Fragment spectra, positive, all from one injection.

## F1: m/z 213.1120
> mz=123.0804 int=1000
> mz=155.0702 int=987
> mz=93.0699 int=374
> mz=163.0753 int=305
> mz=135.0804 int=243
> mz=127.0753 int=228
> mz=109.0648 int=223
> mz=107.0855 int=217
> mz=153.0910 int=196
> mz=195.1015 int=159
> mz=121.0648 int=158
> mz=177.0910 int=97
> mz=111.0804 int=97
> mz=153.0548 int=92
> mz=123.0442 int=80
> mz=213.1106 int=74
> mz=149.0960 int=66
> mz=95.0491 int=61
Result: Composition C11H17O4+; not identified further. RT = 241 s.
Peak assignments: 213.1106 C11H17O4+ precursor; 195.1015 C11H15O3+ loss of H2O; 177.0910 C11H13O2+ loss of 2 H2O; 163.0753 C10H11O2+ loss of CH6O2; 155.0702 C8H11O3+ loss of C3H6O; 153.0910 C9H13O2+ loss of C2H4O2; 153.0548 C8H9O3+ loss of C3H8O; 149.0960 C10H13O+ loss of CH2O2 + H2O; 135.0804 C9H11O+ loss of C2H6O3; 127.0753 C7H11O2+ loss of C4H6O2; 123.0804 C8H11O+ loss of C3H6O3; 123.0442 C7H7O2+ loss of C4H10O2; 121.0648 C8H9O+ loss of C3H8O3; 111.0804 C7H11O+; 109.0648 C7H9O+; 107.0855 C8H11+; 95.0491 C6H7O+; 93.0699 C7H9+

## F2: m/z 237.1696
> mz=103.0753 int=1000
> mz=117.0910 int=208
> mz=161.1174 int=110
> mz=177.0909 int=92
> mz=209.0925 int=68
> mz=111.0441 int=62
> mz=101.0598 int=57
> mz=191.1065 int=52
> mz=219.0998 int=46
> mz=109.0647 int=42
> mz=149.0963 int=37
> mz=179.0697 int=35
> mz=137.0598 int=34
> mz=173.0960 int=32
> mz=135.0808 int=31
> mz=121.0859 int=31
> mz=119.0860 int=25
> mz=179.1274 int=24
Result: Ion C11H25O5+, likely [M+H]+ of C11H24O5; structure open. Class: Organooxygen compounds. RT = 237 s.
Peak assignments: 161.1174 C8H17O3+ loss of C3H8O2; 117.0910 C6H13O2+; 111.0441 C6H7O2+; 109.0647 C7H9O+; 103.0753 C5H11O2+; 101.0598 C5H9O2+

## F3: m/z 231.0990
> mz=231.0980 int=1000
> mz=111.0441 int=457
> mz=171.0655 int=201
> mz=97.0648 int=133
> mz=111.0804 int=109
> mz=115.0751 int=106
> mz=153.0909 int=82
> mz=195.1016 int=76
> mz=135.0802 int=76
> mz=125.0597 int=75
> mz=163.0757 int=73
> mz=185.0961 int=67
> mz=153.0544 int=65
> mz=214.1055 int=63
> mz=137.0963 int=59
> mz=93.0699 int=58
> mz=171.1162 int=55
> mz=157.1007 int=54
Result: Composition C12H16NaO3+; not identified further. This ion alone may not settle the call. RT = 251 s.
Peak assignments: 231.0980 C12H16NaO3+ precursor; 195.1016 C11H15O3+ loss of CHNa; 163.0757 C10H11O2+ loss of C2H5NaO; 157.1007 C12H13+ loss of H3NaO3; 153.0909 C9H13O2+ loss of C3H3NaO; 153.0544 C8H9O3+ loss of C4H7Na; 137.0963 C9H13O+ loss of C3H3NaO2; 135.0802 C9H11O+ loss of C3H5NaO2; 125.0597 C7H9O2+; 115.0751 C6H11O2+; 111.0804 C7H11O+; 111.0441 C6H7O2+; 97.0648 C6H9O+; 93.0699 C7H9+

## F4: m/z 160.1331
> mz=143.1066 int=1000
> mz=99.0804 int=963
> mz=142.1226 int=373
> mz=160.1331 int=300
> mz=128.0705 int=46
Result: Composition C8H18NO2+; not identified further. RT = 247 s.
Peak assignments: 160.1331 C8H18NO2+ precursor; 143.1066 C8H15O2+ loss of NH3; 142.1226 C8H16NO+ loss of H2O; 99.0804 C6H11O+ loss of C2H7NO

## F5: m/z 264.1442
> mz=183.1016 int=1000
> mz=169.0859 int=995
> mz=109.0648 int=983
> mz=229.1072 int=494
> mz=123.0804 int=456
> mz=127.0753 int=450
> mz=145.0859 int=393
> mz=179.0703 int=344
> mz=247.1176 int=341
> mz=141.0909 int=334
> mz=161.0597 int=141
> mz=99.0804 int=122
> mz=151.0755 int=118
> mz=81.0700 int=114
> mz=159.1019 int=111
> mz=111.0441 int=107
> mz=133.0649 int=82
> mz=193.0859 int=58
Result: Composition C11H22NO6+; not identified further. RT = 242 s.
Peak assignments: 247.1176 C11H19O6+ loss of NH3; 229.1072 C11H17O5+ loss of H2O + NH3; 193.0859 C11H13O3+ loss of H9NO3; 183.1016 C10H15O3+ loss of CH7NO3; 179.0703 C10H11O3+ loss of CH11NO3; 169.0859 C9H13O3+ loss of C2H9NO3; 161.0597 C10H9O2+; 159.1019 C8H15O3+; 151.0755 C9H11O2+; 145.0859 C7H13O3+; 141.0909 C8H13O2+; 133.0649 C9H9O+; 127.0753 C7H11O2+; 123.0804 C8H11O+; 111.0441 C6H7O2+; 109.0648 C7H9O+; 99.0804 C6H11O+; 81.0700 C6H9+

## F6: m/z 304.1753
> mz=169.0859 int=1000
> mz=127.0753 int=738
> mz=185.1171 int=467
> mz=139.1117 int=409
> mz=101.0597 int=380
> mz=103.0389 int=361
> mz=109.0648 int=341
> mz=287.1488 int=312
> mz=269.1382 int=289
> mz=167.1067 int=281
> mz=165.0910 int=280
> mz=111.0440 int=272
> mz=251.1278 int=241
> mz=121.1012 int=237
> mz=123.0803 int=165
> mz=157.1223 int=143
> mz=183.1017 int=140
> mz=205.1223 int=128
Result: Ion C14H26NO6+, likely [M+NH4]+ of C14H22O6; structure open. RT = 238 s.
Peak assignments: 287.1488 C14H23O6+ loss of NH3; 269.1382 C14H21O5+ loss of H2O + NH3; 251.1278 C14H19O4+ loss of 2 H2O + NH3; 205.1223 C13H17O2+ loss of CH9NO4; 185.1171 C10H17O3+; 183.1017 C10H15O3+; 169.0859 C9H13O3+; 167.1067 C10H15O2+; 165.0910 C10H13O2+; 157.1223 C9H17O2+; 139.1117 C9H15O+; 127.0753 C7H11O2+; 123.0803 C8H11O+; 121.1012 C9H13+; 111.0440 C6H7O2+; 109.0648 C7H9O+; 103.0389 C4H7O3+; 101.0597 C5H9O2+

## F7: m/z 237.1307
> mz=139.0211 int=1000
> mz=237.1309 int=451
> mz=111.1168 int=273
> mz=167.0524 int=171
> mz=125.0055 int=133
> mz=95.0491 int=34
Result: Composition C14H21OS+; not identified further. RT = 247 s.
Peak assignments: 237.1309 C14H21OS+ precursor; 167.0524 C9H11OS+ loss of C5H10; 139.0211 C7H7OS+ loss of C7H14; 125.0055 C6H5OS+; 111.1168 C8H15+

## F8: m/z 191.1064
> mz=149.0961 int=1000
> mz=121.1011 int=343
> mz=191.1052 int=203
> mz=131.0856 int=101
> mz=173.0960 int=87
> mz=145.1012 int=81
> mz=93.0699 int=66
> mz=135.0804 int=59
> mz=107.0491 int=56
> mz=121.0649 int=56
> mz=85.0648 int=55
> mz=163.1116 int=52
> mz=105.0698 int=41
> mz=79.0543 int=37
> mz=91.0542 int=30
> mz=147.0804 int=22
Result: Composition C12H15O2+; not identified further. May be an in-source fragment. RT = 250 s.
Peak assignments: 191.1052 C12H15O2+ precursor; 173.0960 C12H13O+ loss of H2O; 163.1116 C11H15O+ loss of CO; 149.0961 C10H13O+ loss of C2H2O; 145.1012 C11H13+ loss of CH2O2; 135.0804 C9H11O+ loss of C3H4O; 131.0856 C10H11+ loss of C2H4O2; 121.1011 C9H13+ loss of C3H2O2; 121.0649 C8H9O+ loss of C4H6O; 107.0491 C7H7O+ loss of C5H8O; 105.0698 C8H9+ loss of C4H6O2; 93.0699 C7H9+ loss of C5H6O2; 85.0648 C5H9O+

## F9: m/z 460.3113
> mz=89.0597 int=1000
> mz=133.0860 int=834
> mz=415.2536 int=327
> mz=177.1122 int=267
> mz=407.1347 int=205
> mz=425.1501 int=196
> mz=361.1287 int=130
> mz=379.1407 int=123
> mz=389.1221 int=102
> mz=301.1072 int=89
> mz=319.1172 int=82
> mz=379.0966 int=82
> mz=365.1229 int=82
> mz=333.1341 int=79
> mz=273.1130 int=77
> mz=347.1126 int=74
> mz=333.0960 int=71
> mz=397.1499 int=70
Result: Ion C20H46NO10+, likely [M+NH4]+ of C20H42O10; structure open. Class: Organooxygen compounds. RT = 234 s.
Peak assignments: 415.2536 C18H39O10+ loss of C2H7N; 177.1122 C8H17O4+; 133.0860 C6H13O3+; 89.0597 C4H9O2+

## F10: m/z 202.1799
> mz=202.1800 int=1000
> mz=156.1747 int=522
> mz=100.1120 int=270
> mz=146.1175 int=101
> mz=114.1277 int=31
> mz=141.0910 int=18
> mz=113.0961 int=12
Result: Ion C11H24NO2+, likely [M+H]+ of C11H23NO2; structure open. RT = 232 s.
Peak assignments: 202.1800 C11H24NO2+ precursor; 156.1747 C10H22N+ loss of CH2O2; 146.1175 C7H16NO2+ loss of C4H8; 114.1277 C7H16N+ loss of C4H8O2; 100.1120 C6H14N+
Candidates for C11H23NO2 [M+H]+, with the chance of each: 0.17 CCCCCC(NCCCC)C(=O)O (in silico); 0.10 2-(2-methylpropylamino)heptanoic acid, CCCCCC(NCC(C)C)C(=O)O; 0.73 other

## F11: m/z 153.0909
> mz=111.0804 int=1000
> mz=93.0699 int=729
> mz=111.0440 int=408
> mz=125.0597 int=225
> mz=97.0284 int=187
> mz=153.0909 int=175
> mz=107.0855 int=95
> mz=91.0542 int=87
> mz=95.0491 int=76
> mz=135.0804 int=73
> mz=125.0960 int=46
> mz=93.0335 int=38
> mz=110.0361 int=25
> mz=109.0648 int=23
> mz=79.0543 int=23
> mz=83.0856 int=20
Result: Composition C9H13O2+; not identified further. RT = 264 s.
Peak assignments: 153.0909 C9H13O2+ precursor; 135.0804 C9H11O+ loss of H2O; 125.0960 C8H13O+ loss of CO; 125.0597 C7H9O2+ loss of C2H4; 111.0804 C7H11O+ loss of C2H2O; 111.0440 C6H7O2+ loss of C3H6; 107.0855 C8H11+ loss of CH2O2; 97.0284 C5H5O2+ loss of C4H8; 95.0491 C6H7O+ loss of C3H6O; 93.0699 C7H9+ loss of C2H4O2; 91.0542 C7H7+ loss of C2H6O2

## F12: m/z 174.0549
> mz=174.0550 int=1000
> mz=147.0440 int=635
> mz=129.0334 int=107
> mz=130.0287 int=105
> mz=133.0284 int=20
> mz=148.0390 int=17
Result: Composition C10H8NO2+; not identified further. RT = 261 s.
Peak assignments: 174.0550 C10H8NO2+ precursor; 147.0440 C9H7O2+ loss of HCN; 129.0334 C9H5O+ loss of CH3NO

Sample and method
Source given for the study: environmental samples
MS platform: Q Exactive
Preparation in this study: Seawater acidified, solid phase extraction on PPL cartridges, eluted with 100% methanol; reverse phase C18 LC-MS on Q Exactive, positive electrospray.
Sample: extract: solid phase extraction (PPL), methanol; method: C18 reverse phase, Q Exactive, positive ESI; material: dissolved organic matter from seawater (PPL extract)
Data set: Lab ETNP 2017 and 2018
Tags: DOM, marine metabolomes
Repository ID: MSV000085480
